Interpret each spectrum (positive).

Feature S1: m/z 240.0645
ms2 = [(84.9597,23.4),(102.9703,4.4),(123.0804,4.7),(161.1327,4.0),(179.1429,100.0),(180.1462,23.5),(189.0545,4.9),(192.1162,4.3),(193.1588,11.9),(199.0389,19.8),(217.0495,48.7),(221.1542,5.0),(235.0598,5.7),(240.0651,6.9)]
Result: Unknown. tR 7.0 min.

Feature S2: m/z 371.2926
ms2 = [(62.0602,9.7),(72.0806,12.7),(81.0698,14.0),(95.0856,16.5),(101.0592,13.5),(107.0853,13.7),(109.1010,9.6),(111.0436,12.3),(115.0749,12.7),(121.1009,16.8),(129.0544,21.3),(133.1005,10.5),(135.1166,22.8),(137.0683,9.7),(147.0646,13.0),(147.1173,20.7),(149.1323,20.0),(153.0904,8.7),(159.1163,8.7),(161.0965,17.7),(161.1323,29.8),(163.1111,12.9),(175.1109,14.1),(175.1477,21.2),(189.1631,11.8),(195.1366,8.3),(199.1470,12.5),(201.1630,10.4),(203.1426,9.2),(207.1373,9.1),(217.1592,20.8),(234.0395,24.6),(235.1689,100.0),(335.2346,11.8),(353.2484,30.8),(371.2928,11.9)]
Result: Ion formula C25H39O2+; adduct and structure open. Confidence 0.94. tR 7.0 min.
Peaks: 81.0698 C6H9+; 95.0856 C7H11+; 101.0592 C5H9O2+; 107.0853 C8H11+; 109.1010 C8H13+; 111.0436 C6H7O2+; 115.0749 C6H11O2+; 121.1009 C9H13+; 133.1005 C10H13+; 135.1166 C10H15+; 147.1173 C11H15+; 149.1323 C11H17+; 153.0904 C9H13O2+; 159.1163 C12H15+; 161.0965 C11H13O+; 161.1323 C12H17+; 163.1111 C11H15O+; 175.1109 C12H15O+ (loss of C13H24O); 175.1477 C13H19+ (loss of C12H20O2); 189.1631 C14H21+ (loss of C11H18O2); 201.1630 C15H21+ (loss of C10H18O2); 203.1426 C14H19O+ (loss of C11H20O); 207.1373 C13H19O2+ (loss of C12H20); 217.1592 C15H21O+ (loss of C10H18O); 235.1689 C15H23O2+ (loss of C10H16); 371.2928 C25H39O2+ (precursor)

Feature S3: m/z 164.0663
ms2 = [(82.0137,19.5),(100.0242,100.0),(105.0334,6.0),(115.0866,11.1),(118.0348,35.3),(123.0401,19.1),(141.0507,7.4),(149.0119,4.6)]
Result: No annotation. tR 7.0 min.

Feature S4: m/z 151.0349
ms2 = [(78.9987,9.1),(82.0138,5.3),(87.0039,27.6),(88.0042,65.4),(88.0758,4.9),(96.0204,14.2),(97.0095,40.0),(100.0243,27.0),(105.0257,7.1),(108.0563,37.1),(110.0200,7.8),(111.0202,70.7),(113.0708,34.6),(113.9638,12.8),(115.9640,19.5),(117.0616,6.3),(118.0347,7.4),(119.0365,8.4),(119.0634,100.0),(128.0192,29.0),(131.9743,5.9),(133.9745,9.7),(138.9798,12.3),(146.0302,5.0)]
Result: Unassigned. tR 6.9 min.

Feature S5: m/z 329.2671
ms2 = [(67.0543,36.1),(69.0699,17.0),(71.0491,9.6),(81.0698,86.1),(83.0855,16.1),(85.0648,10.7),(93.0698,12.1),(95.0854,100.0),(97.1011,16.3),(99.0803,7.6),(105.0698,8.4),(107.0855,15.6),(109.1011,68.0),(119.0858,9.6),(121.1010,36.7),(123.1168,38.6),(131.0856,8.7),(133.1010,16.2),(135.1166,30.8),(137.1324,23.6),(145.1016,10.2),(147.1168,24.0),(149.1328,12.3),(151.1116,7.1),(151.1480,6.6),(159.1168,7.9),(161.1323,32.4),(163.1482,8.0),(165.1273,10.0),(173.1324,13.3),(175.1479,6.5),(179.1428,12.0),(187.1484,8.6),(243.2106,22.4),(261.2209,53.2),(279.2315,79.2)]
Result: Level 3: related to the [M+H]+ ion of 8-hydroxy-8-(3-octyloxiran-2-yl)octanoic acid, CCCCCCCCC1OC1C(O)CCCCCCC(=O)O, with +CH2 (+14.0157 Da). Ion C19H37O4+, neutral C19H36O4. The formula is firmer than the structure. tR 7.0 min.
Peaks: 81.0698 C6H9+; 83.0855 C6H11+; 85.0648 C5H9O+; 93.0698 C7H9+; 95.0854 C7H11+; 97.1011 C7H13+; 99.0803 C6H11O+; 105.0698 C8H9+; 107.0855 C8H11+; 109.1011 C8H13+; 119.0858 C9H11+; 121.1010 C9H13+; 123.1168 C9H15+; 131.0856 C10H11+ (loss of C9H26O4); 133.1010 C10H13+ (loss of C9H24O4); 135.1166 C10H15+ (loss of C9H22O4); 137.1324 C10H17+ (loss of C9H20O4); 145.1016 C11H13+ (loss of C8H24O4); 147.1168 C11H15+ (loss of C8H22O4); 149.1328 C11H17+ (loss of C8H20O4); 151.1116 C10H15O+ (loss of C9H22O3); 151.1480 C11H19+ (loss of C8H18O4); 159.1168 C12H15+ (loss of C7H22O4); 161.1323 C12H17+ (loss of C7H20O4); 163.1482 C12H19+ (loss of C7H18O4); 173.1324 C13H17+ (loss of C6H20O4); 175.1479 C13H19+ (loss of C6H18O4); 243.2106 C18H27+ (loss of CH10O4); 261.2209 C18H29O+ (loss of CH8O3); 279.2315 C18H31O2+ (loss of CH6O2)

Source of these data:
Organism: Nasua nasua
Mass spectrometer: Q Exactive
Study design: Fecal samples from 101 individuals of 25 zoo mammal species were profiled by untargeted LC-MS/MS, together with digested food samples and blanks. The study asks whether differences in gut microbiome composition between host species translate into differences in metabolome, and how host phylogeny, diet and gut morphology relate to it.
Extract: 50% methanol
Method: LC-MS/MS, Q Exactive, DDA
Material: feces
Project: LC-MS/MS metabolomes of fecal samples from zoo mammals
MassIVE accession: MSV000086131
